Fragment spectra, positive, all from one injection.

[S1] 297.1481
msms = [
    (133.0638,100,"C9H9O+"),
    (107.0486,66,"C7H7O+"),
    (191.1081,15),
    (95.0859,14,"C7H11+"),
    (237.1060,14),
    (295.1841,14),
    (135.0821,14),
    (204.0739,14),
    (126.0604,13),
    (193.0909,13),
    (158.1097,10),
    (275.0695,10),
    (125.0958,10,"C8H13O+"),
    (277.1828,10)
]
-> The ion is C19H21O3+. RT 3.1 min.
Ranked candidates for C19H20O3 [M+H]+: Platyphyllenone, O=C(C=CCCc1ccc(O)cc1)CCc1ccc(O)cc1 (14%); 1,7-bis(4-hydroxyphenyl)-6-hepten-3-one, O=C(CCC=Cc1ccc(O)cc1)CCc1ccc(O)cc1 (3%); other (83%)

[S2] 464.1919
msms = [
    (149.0600,100,"C9H9O2+"),
    (149.0223,62,"C8H5O3+"),
    (193.0851,44,"C11H13O3+"),
    (341.1045,37),
    (237.0763,29,"C12H13O5+"),
    (89.0580,21),
    (461.2453,7),
    (431.2877,6),
    (109.0578,6),
    (429.2486,6),
    (123.0409,5),
    (149.1715,5),
    (194.0866,5),
    (299.1657,5)
]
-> Likely formula C23H26O9 ([M+NH4]+, ion C23H30NO9+). Class: Benzene and substituted derivatives. RT 4.4 min.
Ranked candidates for C23H26O9 [M+NH4]+: O=C(OCCOCCOC(=O)c1ccccc1C(=O)OCCOCCO)c1ccccc1 (in silico) (23%); other (77%)

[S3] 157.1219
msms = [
    (139.1106,100,"C9H15O+"),
    (157.1211,29,"C9H17O2+ precursor"),
    (121.1006,17,"C9H13+"),
    (97.1016,14,"C7H13+"),
    (97.0636,14,"C6H9O+"),
    (95.0858,13,"C7H11+"),
    (111.1151,11),
    (93.0689,6,"C7H9+"),
    (140.1170,6),
    (81.0682,6)
]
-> Likely formula C9H16O2 ([M+H]+, ion C9H17O2+). Class: Lactones. RT 3.4 min.
Ranked candidates for C9H16O2 [M+H]+: Delta-nonalactone, CCCCC1CCCC(=O)O1 (25%); -Nonanolactone, CCCCCC1CCC(=O)O1 (7%); 3-Methyl-4-octanolide, CCCCC1OC(=O)CC1C (6%); other (62%)

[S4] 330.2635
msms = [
    (149.0591,100,"C9H9O2+"),
    (295.2299,16),
    (81.0698,13,"C6H9+"),
    (278.2169,10),
    (150.0632,8),
    (105.0425,8),
    (277.2297,7),
    (105.0312,7),
    (135.0808,7,"C9H11O+"),
    (135.1149,7),
    (282.1139,6),
    (313.0187,5),
    (315.2686,4),
    (293.2134,4)
]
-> The ion is C18H36NO4+. RT 5.1 min.

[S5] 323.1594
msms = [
    (182.0812,100,"C9H12NO3+"),
    (164.0700,70,"C9H10NO2+"),
    (136.0733,29),
    (124.0747,15,"C7H10NO+"),
    (126.0899,6),
    (165.0744,6),
    (321.1307,5),
    (321.1724,5),
    (290.0922,4),
    (183.0970,4,"C5H15N2O5+"),
    (247.1384,3),
    (303.1748,3),
    (165.0575,3),
    (143.1014,3)
]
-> Tentative composition C16H23N2O5+. RT 2.6 min.

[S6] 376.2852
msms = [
    (120.0435,100,"C7H6NO+"),
    (138.0549,25,"C7H8NO2+"),
    (374.2955,10),
    (121.0490,10),
    (246.0470,8),
    (358.2679,7),
    (89.0577,6),
    (85.1038,6),
    (240.2325,5,"C15H30NO+"),
    (97.1027,5),
    (295.0017,5),
    (109.0987,5),
    (159.1152,5),
    (92.0528,4)
]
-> The ion is C23H38NO3+. RT 8.0 min.
Ranked candidates for C23H37NO3 [M+H]+: 2-hexadecanoylaminobenzoic acid, CCCCCCCCCCCCCCCC(=O)Nc1ccccc1C(=O)O (16%); ethyl 4-(tetradecanoylamino)benzoate, CCCCCCCCCCCCCC(=O)Nc1ccc(C(=O)OCC)cc1 (3%); hexadecanoyl 2-aminobenzoate, CCCCCCCCCCCCCCCC(=O)OC(=O)c1ccccc1N (3%); other (78%)

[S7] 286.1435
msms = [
    (286.1436,100,"C17H20NO3+ precursor"),
    (201.0544,48,"C12H9O3+ from *C(=O)C=CC=Cc1ccc2c(c1)OCO2"),
    (135.0434,13,"C8H7O2+"),
    (143.0482,8,"C10H7O+"),
    (115.0532,6,"C9H7+"),
    (202.0579,5),
    (171.0435,5,"C11H7O2+"),
    (112.0754,3,"C6H10NO+ from *C(=O)N1CCCCC1"),
    (173.0593,3,"C11H9O2+ from *C=CC=Cc1ccc2c(c1)OCO2"),
    (131.0477,3),
    (86.0967,2,"C5H12N+ from *N1CCCCC1"),
    (161.0584,2),
    (151.1005,2)
]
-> Neutral formula C17H19NO3 ([M+H]+); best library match Piperine, SMILES O=C(C=CC=Cc1ccc2c(c1)OCO2)N1CCCCC1. RT 4.8 min.

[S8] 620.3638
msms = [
    (415.2338,100,"C21H35O8+"),
    (227.1280,83,"C12H19O4+"),
    (585.3248,44,"C30H49O11+"),
    (397.2217,31,"C21H33O7+"),
    (416.2358,27),
    (567.3221,25),
    (125.0966,25,"C8H13O+"),
    (437.2148,21),
    (337.1043,19,"C20H17O5+"),
    (189.1128,18,"C9H17O4+"),
    (171.1021,14,"C9H15O3+"),
    (586.3282,12),
    (228.1329,11),
    (568.3236,11)
]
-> The ion is C30H54NO12+. RT 5.1 min.

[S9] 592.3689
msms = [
    (387.2379,100,"C20H35O7+"),
    (369.2267,97,"C20H33O6+"),
    (415.2349,70),
    (227.1287,64,"C15H17NO+•"),
    (557.3355,57),
    (125.0950,57,"C8H13O+"),
    (189.1133,47,"C12H15NO+•"),
    (245.1390,46,"C12H21O5+"),
    (370.2257,33),
    (575.3409,32,"C29H51O11+"),
    (171.0998,30),
    (558.3372,29,"C29H50O10+•"),
    (409.2111,24),
    (540.3189,23)
]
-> The ion is C29H54NO11+. RT 5.0 min.

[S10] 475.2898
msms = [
    (187.0230,100,"C7H7O6+"),
    (271.0812,96),
    (215.0186,67,"C8H7O7+"),
    (169.0132,61,"C7H5O5+"),
    (123.0076,56),
    (141.0186,40,"C6H5O4+"),
    (159.0268,36),
    (272.0857,23),
    (299.1460,16),
    (401.2170,14,"C20H33O8+"),
    (345.1575,13),
    (188.0280,10),
    (473.3428,10),
    (150.9998,8)
]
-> Likely formula C24H42O9 ([M+H]+, ion C24H43O9+). Class: Carboxylic acids and derivatives. RT 6.9 min.
Ranked candidates for C24H42O9 [M+H]+: CCCCOC(=O)CC(C(=O)OCCCC)C(C(=O)OCCCC)C(O)C(=O)OCCCC (in silico) (15%); other (85%)

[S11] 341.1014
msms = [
    (163.0742,100,"C10H11O2+"),
    (105.0337,27,"C7H5O+"),
    (149.0589,15,"C9H9O2+"),
    (164.0780,6),
    (339.1076,5)
]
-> The ion is C19H17O6+. RT 5.9 min.

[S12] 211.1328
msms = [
    (211.1324,100,"C12H19O3+ precursor"),
    (149.0598,90,"C9H9O2+"),
    (193.1234,62),
    (105.0332,43,"C7H5O+"),
    (150.0615,8),
    (83.0479,7),
    (135.1189,7),
    (83.0862,6,"C6H11+"),
    (111.0773,5),
    (95.0830,5),
    (97.0710,5),
    (81.0363,5),
    (193.1512,4),
    (194.1228,4)
]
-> The ion is C12H19O3+. RT 4.3 min.

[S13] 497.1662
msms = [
    (151.0390,100,"C8H7O3+"),
    (289.1411,58,"C17H21O4+"),
    (185.0791,29),
    (285.0603,15,"C12H13O8+"),
    (313.0949,14),
    (295.0819,12,"C14H15O7+"),
    (169.0506,11),
    (495.2960,9),
    (303.0261,9),
    (267.0580,8),
    (233.0809,7,"C13H13O4+"),
    (477.2473,7),
    (153.0560,7),
    (186.0795,7)
]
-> Likely formula C23H28O12 ([M+H]+, ion C23H29O12+). RT 3.2 min.
Ranked candidates for C23H28O12 [M+H]+: COc1cc(C(=O)OCC2OC(Oc3cc(OC)c(OC)c(OC)c3)C(O)C(O)C2O)ccc1O (45%); other (55%)

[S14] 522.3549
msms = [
    (522.3552,100,"C26H53NO7P+ precursor"),
    (184.0719,64,"C5H15NO4P+"),
    (519.3266,11),
    (258.1053,10),
    (505.3411,10),
    (503.3293,10),
    (504.3365,10),
    (261.1754,8),
    (89.0616,7),
    (375.1933,7),
    (135.0793,6,"C9H11O+"),
    (296.1898,6),
    (340.2962,6),
    (125.0019,5)
]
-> The ion is C26H53NO7P+. Class: Glycerophospholipids. RT 5.9 min.

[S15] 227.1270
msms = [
    (121.1013,100,"C9H13+"),
    (191.1092,57),
    (163.1116,54,"C11H15O+"),
    (209.1160,48,"C12H17O3+"),
    (227.1254,41,"C12H19O4+ precursor"),
    (209.1515,39),
    (181.1227,22,"C11H17O2+"),
    (135.1164,20,"C10H15+"),
    (127.0748,18,"C7H11O2+"),
    (127.1074,17),
    (149.0607,17),
    (128.0749,15),
    (171.0520,15),
    (153.0919,14)
]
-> The ion is C12H19O4+. RT 2.5 min.

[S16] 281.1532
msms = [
    (107.0491,100,"C7H7O+"),
    (133.0637,95,"C9H9O+"),
    (187.1110,76,"C13H15O+"),
    (281.1541,64,"C19H21O2+ precursor"),
    (147.0794,49,"C10H11O+"),
    (161.0957,18,"C11H13O+"),
    (134.0662,16),
    (188.1142,15),
    (148.0872,12,"C10H12O+•"),
    (265.1418,11),
    (121.0643,10,"C8H9O+"),
    (125.0587,7,"C7H9O2+"),
    (145.0634,7),
    (205.1254,6)
]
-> The ion is C19H21O2+. RT 3.4 min.

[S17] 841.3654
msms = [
    (249.1121,100,"C14H17O4+"),
    (267.1230,48,"C14H19O5+"),
    (250.1164,12),
    (268.1288,9),
    (189.0903,5,"C12H13O2+"),
    (219.1012,3)
]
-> The ion is C44H57O16+. RT 2.8 min.
Ranked candidates for C22H28O8 [2M+H]+: Lyoniresinol, COc1cc(C2c3c(cc(OC)c(O)c3OC)CC(CO)C2CO)cc(OC)c1O (30%); COc1cc(C2c3c(cc(OC)c(OC)c3O)CC(CO)C2CO)cc(OC)c1O (11%); other (59%)

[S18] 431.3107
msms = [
    (326.2693,100,"C19H36NO3+"),
    (413.3022,64,"C22H41N2O5+"),
    (145.0607,32,"C5H9N2O3+"),
    (106.0503,30,"C3H8NO3+"),
    (163.0707,24,"C5H11N2O4+"),
    (327.2741,24),
    (431.3083,16,"C22H43N2O6+ precursor"),
    (414.3056,13),
    (298.2755,13),
    (280.2634,12,"C18H34NO+"),
    (251.2393,8),
    (116.0341,7,"C4H6NO3+"),
    (395.2852,6),
    (345.1651,5)
]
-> Likely formula C22H42N2O6 ([M+H]+, ion C22H43N2O6+). Class: Carboxylic acids and derivatives. RT 5.8 min.
Ranked candidates for C22H42N2O6 [M+H]+: N-3-hydroxy-13-methyl-hexadecanoyl glycyl-serine, CC(C)CCCCCCCCCCCC(O)CC(=O)NCC(=O)NC(CO)C(=O)O (46%); CCCCCCCCCCCCCCC(O)CC(=O)NCC(=O)NC(CO)C(=O)O (in silico) (4%); other (50%)

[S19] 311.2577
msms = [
    (95.0851,100,"C7H11+"),
    (81.0694,81,"C6H9+"),
    (109.1007,58,"C8H13+"),
    (121.1006,40,"C9H13+"),
    (233.2265,35,"C17H29+"),
    (83.0848,34,"C6H11+"),
    (135.1161,34,"C10H15+"),
    (251.2372,23,"C17H31O+"),
    (97.1002,19,"C7H13+"),
    (123.1145,17),
    (137.1316,17,"C10H17+"),
    (149.1327,16,"C11H17+"),
    (107.0836,14),
    (151.1493,12)
]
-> The ion is C19H35O3+. RT 6.4 min.

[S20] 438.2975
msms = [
    (438.2969,100,"C21H45NO6P+ precursor"),
    (266.2833,49,"C18H36N+"),
    (267.2849,8),
    (284.2964,7),
    (420.2858,6,"C21H43NO5P+"),
    (364.2613,5,"C18H39NO4P+"),
    (89.0591,4),
    (155.0117,3),
    (124.0139,3),
    (395.2538,3,"C19H40O6P+"),
    (146.1241,3),
    (163.1325,2,"C8H19O3+"),
    (177.1062,2),
    (284.2525,2)
]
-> Likely formula C21H44NO6P ([M+H]+, ion C21H45NO6P+). Class: Glycerophospholipids. RT 5.9 min.

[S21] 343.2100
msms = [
    (183.0989,100,"C8H16NaO3+"),
    (163.0763,14),
    (184.1023,11),
    (105.0336,4)
]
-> The ion is C16H32NaO6+. RT 1.0 min.

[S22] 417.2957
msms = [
    (312.2539,100,"C18H34NO3+"),
    (399.2839,85,"C21H39N2O5+"),
    (106.0496,47,"C3H8NO3+"),
    (284.2570,29,"C17H34NO2+"),
    (163.0714,29,"C5H11N2O4+"),
    (415.2604,19),
    (237.2204,18,"C16H29O+"),
    (266.2506,18),
    (381.2752,17,"C21H37N2O4+"),
    (417.2915,16,"C21H41N2O6+ precursor"),
    (145.0600,15,"C5H9N2O3+"),
    (313.2580,15),
    (83.0836,14),
    (127.1105,12,"C8H15O+")
]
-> Likely formula C21H40N2O6 ([M+H]+, ion C21H41N2O6+). Class: Carboxylic acids and derivatives. RT 5.5 min.
Ranked candidates for C21H40N2O6 [M+H]+: CCCCCCCCCCCCCC(O)CC(=O)NCC(=O)NC(CO)C(=O)O (in silico) (20%); CC(C)CCCCCCCCCCC(O)CC(=O)NCC(=O)NC(CO)C(=O)O (in silico) (4%); other (76%)

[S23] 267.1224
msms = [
    (249.1115,100,"C14H17O4+"),
    (250.1145,20),
    (159.0800,15,"C11H11O+"),
    (187.0758,13,"C12H11O2+"),
    (131.0852,7,"C10H11+"),
    (129.0695,6,"C10H9+"),
    (170.0730,6),
    (128.0612,4),
    (219.0999,4),
    (204.0788,4),
    (203.0677,4),
    (237.1125,4),
    (216.0784,3),
    (189.0887,3)
]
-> The ion is C14H19O5+. RT 2.8 min.

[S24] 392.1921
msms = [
    (260.1504,100,"C13H18N5O+"),
    (392.1936,36,"C18H26N5O5+ precursor"),
    (261.1542,13),
    (172.0615,9,"C8H6N5+"),
    (160.0622,6,"C7H6N5+")
]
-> Likely formula C18H25N5O5 ([M+H]+, ion C18H26N5O5+). Class: Purine nucleosides. RT 2.8 min.
Ranked candidates for C18H25N5O5 [M+H]+: CCCCCC(O)c1cnc2c3ncn(C4OC(CO)C(O)C4O)c3ncn12 (in silico) (19%); CCCCCC(O)C#Cc1nc(N)c2ncn(C3OC(CO)C(O)C3O)c2n1 (12%); other (69%)

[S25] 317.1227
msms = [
    (149.0590,100,"C9H9O2+"),
    (197.0814,25,"C10H13O4+"),
    (209.0811,24,"C11H13O4+"),
    (194.0576,18,"C10H10O4+•"),
    (281.1013,18,"C14H17O6+"),
    (150.0617,14),
    (227.0918,11,"C11H15O5+"),
    (182.0564,11,"C9H10O4+•"),
    (263.0945,10),
    (105.0349,8),
    (210.0832,6),
    (179.0332,5),
    (219.0973,5),
    (133.0498,5,"C5H9O4+")
]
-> The ion is C14H21O8+. Possibly formed in the source. RT 2.1 min.

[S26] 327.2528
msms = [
    (81.0696,100,"C6H9+"),
    (95.0851,75,"C7H11+"),
    (135.1162,55,"C10H15+"),
    (109.1018,47,"C8H13+"),
    (121.1011,43,"C9H13+"),
    (149.1321,34,"C11H17+"),
    (249.2205,33,"C17H29O+"),
    (107.0847,28,"C8H11+"),
    (79.0536,27,"C6H7+"),
    (291.2302,25,"C19H31O2+"),
    (93.0690,25,"C7H9+"),
    (123.1126,17),
    (97.1013,16,"C7H13+"),
    (83.0856,16,"C6H11+")
]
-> Likely formula C19H34O4 ([M+H]+, ion C19H35O4+). Class: Fatty Acyls. RT 5.7 min.
Ranked candidates for C19H34O4 [M+H]+: Avocadyne Acetate, C#CCCCCCCCCCCCC(O)CC(O)COC(C)=O (30%); 1,2-dihydroxyheptadec-16-yn-4-yl acetate, C#CCCCCCCCCCCCC(CC(O)CO)OC(C)=O (5%); other (65%)

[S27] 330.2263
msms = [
    (149.0597,100,"C9H9O2+"),
    (295.1897,77,"C17H27O4+"),
    (209.1167,47),
    (296.1920,17),
    (127.1110,11,"C8H15O+"),
    (105.0343,10),
    (125.0598,9,"C7H9O2+"),
    (155.1072,9,"C9H15O2+"),
    (210.1178,8),
    (277.1787,8,"C17H25O3+"),
    (330.2227,7),
    (313.2057,6),
    (165.1276,5,"C11H17O+"),
    (121.1061,4)
]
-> Likely formula C17H28O5 ([M+NH4]+, ion C17H32NO5+). RT 3.7 min.

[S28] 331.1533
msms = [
    (287.1269,100,"C17H19O4+"),
    (149.0594,83,"C9H9O2+"),
    (151.0753,78,"C9H11O2+"),
    (331.1517,49,"C19H23O5+ precursor"),
    (137.0586,44,"C8H9O2+"),
    (189.0902,40,"C12H13O2+"),
    (313.1439,37,"C19H21O4+"),
    (285.1125,31,"C17H17O4+"),
    (255.1022,29,"C16H15O3+"),
    (227.1072,19,"C15H15O2+"),
    (253.1212,18,"C17H17O2+"),
    (288.1334,17,"C17H20O4+•"),
    (163.0730,15),
    (253.0848,14,"C16H13O3+")
]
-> The ion is C19H23O5+. RT 3.3 min.

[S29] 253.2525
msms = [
    (253.2532,100,"C17H33O+ precursor"),
    (141.1267,51,"C9H17O+"),
    (123.1156,24,"C9H15+"),
    (81.0711,11),
    (235.2419,10,"C17H31+"),
    (109.1007,10,"C8H13+"),
    (95.0853,7,"C7H11+"),
    (169.1556,7),
    (151.1487,5,"C11H19+"),
    (97.1002,5,"C7H13+"),
    (137.1290,5),
    (111.1153,4),
    (142.1268,4),
    (125.1338,4)
]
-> The ion is C17H33O+. Possibly formed in the source. RT 6.6 min.

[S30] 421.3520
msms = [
    (239.1479,100,"C10H23O6+"),
    (133.0854,74),
    (89.0595,67),
    (421.3541,63,"C23H49O6+ precursor"),
    (177.1097,19),
    (85.1010,14,"C6H13+"),
    (180.9885,12),
    (240.1566,11),
    (113.1321,9,"C8H17+"),
    (152.9958,9),
    (183.2086,7),
    (195.1229,6,"C8H19O5+"),
    (107.0676,5),
    (227.2323,5)
]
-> Likely formula C23H48O6 ([M+H]+, ion C23H49O6+). Class: Organooxygen compounds. RT 6.8 min.
Ranked candidates for C23H48O6 [M+H]+: 2-[2-[2-[2-(2-tridecoxyethoxy)ethoxy]ethoxy]ethoxy]ethanol, CCCCCCCCCCCCCOCCOCCOCCOCCOCCO (46%); CC(C)CC(C)CC(C)CC(C)COCCOCCOCCOCCOCCO (4%); CC(C)CC(C)CCCC(C)CCOCCOCCOCCOCCOCCO (3%); other (47%)

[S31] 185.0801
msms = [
    (185.0806,100,"C9H13O4+ precursor"),
    (170.0561,45,"C8H10O4+•"),
    (153.0542,38,"C8H9O3+"),
    (154.0629,15,"C8H10O3+•"),
    (125.0604,7,"C7H9O2+"),
    (167.1067,6),
    (139.0396,4),
    (155.0346,4),
    (171.0612,4),
    (155.0681,3),
    (123.1151,3),
    (127.0388,2,"C6H7O3+"),
    (139.1126,2),
    (110.0393,2)
]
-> Likely formula C9H12O4 ([M+H]+, ion C9H13O4+). Class: Phenols. RT 2.5 min.

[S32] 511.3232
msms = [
    (267.1566,100,"C13H24NaO4+"),
    (268.1598,11),
    (265.1402,11,"C13H22NaO4+")
]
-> The ion is C26H48NaO8+. RT 2.5 min.

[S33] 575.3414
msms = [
    (387.2375,100,"C20H35O7+"),
    (227.1288,93),
    (557.3327,73,"C29H49O10+"),
    (415.2339,55,"C21H35O8+"),
    (337.1057,52),
    (189.1123,49,"C9H17O4+"),
    (125.0970,47),
    (539.3210,41,"C29H47O9+"),
    (369.2258,41,"C20H33O6+"),
    (245.1393,39),
    (171.1009,30,"C9H15O3+"),
    (558.3360,28),
    (261.1100,25,"C15H17O4+"),
    (388.2415,22)
]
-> Likely formula C29H50O11 ([M+H]+, ion C29H51O11+). Class: Glycerolipids. RT 5.0 min.

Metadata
Source: Homo sapiens
Mass spectrometer: maXis
Preparation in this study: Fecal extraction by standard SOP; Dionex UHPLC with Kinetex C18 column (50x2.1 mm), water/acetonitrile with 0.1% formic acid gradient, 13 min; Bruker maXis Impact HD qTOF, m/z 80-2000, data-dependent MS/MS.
Run details: material: feces
Data set: Danone fermentation study
